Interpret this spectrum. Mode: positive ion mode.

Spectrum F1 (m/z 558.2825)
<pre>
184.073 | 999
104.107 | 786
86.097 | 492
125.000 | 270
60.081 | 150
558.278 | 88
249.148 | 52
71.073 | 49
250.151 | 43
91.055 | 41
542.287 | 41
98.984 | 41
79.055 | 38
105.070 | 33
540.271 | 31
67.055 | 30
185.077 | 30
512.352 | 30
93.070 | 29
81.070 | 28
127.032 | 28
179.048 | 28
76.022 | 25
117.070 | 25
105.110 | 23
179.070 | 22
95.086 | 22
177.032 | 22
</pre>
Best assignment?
Ion C27H45NO9P+; neutral C27H44NO9P, RDBE 7; structure open. RT = 2.5 min.
Fragment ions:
558.278 precursor
249.148 C15H21O3+
184.073 C5H15NO4P+
125.000 C2H6O4P+
104.107 C5H14NO+
98.984 H4O4P+
91.055 C7H7+
86.097 C5H12N+
60.081 C3H10N+

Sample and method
Source: Mus musculus
MS platform: Q Exactive Plus
Material: liver
Method: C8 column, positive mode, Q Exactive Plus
Strain: C3H/HeJ
Health: acute Chagas disease
Treatment: infected, benznidazole
Time: 17 days after infection
Dataset: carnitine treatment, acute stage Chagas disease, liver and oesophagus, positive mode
